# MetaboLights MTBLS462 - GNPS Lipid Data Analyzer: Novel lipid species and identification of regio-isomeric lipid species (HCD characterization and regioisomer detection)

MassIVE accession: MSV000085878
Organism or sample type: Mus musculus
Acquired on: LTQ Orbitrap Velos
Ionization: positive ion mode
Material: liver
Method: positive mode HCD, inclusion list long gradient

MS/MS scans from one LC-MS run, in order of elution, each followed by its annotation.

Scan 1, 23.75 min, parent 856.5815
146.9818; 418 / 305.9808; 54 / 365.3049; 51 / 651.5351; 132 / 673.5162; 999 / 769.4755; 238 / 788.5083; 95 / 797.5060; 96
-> Lipid PC 40:6 (C48H84NO8P, [M+Na]+); chains and positions are not fixed. Estimated probability 0.94.

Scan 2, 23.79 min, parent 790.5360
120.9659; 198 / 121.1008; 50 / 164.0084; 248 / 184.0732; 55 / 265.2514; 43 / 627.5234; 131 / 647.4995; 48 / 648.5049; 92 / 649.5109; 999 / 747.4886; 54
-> The ion is C45H77NO8P+. Likely class: Glycerophospholipids. Estimated probability 0.98.

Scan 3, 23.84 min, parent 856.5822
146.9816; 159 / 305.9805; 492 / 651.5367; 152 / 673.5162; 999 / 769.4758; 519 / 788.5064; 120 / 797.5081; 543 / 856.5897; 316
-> Lipid PC 40:6 (C48H84NO8P, [M+Na]+); chains and positions are not fixed. Estimated probability 0.93.

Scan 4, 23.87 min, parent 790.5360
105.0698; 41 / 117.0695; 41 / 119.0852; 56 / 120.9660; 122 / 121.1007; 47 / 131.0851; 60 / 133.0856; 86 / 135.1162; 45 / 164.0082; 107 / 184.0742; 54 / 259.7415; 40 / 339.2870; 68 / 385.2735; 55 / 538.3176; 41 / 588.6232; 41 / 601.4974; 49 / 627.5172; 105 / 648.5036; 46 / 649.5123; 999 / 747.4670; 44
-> The ion is C45H77NO8P+. Likely class: Glycerophospholipids. Estimated probability 0.98.

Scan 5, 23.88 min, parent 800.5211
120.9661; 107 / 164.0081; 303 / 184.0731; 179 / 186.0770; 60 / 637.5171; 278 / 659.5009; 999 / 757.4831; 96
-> The ion is C44H76NNaO8P+. Likely class: Glycerophospholipids. Estimated probability 0.95.

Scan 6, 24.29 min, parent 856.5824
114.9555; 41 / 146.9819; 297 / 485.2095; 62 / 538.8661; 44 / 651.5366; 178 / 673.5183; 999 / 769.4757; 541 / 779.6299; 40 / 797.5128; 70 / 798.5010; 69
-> Lipid PC 40:6 (C48H84NO8P, [M+Na]+); chains and positions are not fixed. Estimated probability 0.93.

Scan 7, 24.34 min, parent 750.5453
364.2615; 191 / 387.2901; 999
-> The ion is C43H77NO7P+. Likely class: Glycerophospholipids. Estimated probability 0.99.

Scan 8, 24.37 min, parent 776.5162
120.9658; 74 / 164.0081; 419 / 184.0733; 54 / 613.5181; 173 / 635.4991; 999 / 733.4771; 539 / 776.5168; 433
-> The ion is C42H76NNaO8P+. Likely class: Glycerophospholipids. Estimated probability 0.96.

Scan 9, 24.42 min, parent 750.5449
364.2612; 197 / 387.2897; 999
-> The ion is C43H77NO7P+. Likely class: Glycerophospholipids. Estimated probability 0.99.

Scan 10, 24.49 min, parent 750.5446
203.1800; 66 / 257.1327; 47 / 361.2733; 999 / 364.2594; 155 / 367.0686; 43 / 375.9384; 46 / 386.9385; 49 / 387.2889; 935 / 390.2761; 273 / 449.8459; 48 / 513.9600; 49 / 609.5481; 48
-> The ion is C43H77NO7P+. Likely class: Glycerophospholipids. Estimated probability 0.99.

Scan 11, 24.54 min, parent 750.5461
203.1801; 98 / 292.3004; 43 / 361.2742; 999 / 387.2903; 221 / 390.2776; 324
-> The ion is C43H77NO7P+. Likely class: Glycerophospholipids. Estimated probability 0.99.

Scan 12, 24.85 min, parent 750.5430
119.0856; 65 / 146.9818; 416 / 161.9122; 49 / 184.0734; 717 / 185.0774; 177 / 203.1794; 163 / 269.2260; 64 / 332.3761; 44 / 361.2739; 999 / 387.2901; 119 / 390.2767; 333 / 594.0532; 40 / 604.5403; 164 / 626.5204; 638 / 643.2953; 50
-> The ion is C43H77NO7P+. Likely class: Glycerophospholipids. Estimated probability 1.00.

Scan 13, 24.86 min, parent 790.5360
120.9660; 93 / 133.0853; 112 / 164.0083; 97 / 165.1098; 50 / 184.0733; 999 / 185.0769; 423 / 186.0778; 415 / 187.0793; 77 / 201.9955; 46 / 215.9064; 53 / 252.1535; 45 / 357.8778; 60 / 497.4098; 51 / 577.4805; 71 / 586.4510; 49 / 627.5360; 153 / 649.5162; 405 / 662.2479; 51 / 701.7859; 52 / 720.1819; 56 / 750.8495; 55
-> The ion is C43H78NNaO8P+. Likely class: Glycerophospholipids. This ion alone may not settle the call. Estimated probability 0.98.

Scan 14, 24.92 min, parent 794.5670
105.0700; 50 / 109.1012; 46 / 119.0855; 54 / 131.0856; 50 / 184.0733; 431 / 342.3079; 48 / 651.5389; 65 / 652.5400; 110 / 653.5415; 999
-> The ion is C45H81NO8P+. Estimated probability 0.97.

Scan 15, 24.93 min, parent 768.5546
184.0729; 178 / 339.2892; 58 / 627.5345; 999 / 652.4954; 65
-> The ion is C43H79NO8P+. Likely class: Glycerophospholipids. Estimated probability 1.00.

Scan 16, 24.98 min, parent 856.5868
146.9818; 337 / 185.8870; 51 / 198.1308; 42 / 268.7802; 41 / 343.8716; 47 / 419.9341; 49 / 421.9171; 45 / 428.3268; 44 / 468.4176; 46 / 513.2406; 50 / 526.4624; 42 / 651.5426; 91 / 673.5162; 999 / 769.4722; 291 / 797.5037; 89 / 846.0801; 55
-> Lipid PC 40:6 (C48H84NO8P, [M+Na]+); chains and positions are not fixed. Estimated probability 0.92.

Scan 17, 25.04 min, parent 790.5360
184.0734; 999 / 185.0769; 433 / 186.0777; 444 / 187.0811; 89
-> The ion is C43H78NNaO8P+. This ion alone may not settle the call. Estimated probability 0.97.

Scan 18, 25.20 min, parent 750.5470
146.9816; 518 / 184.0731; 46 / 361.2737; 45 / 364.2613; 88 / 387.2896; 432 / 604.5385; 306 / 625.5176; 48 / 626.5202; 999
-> The ion is C43H77NO7P+. Likely class: Glycerophospholipids. Estimated probability 0.97.
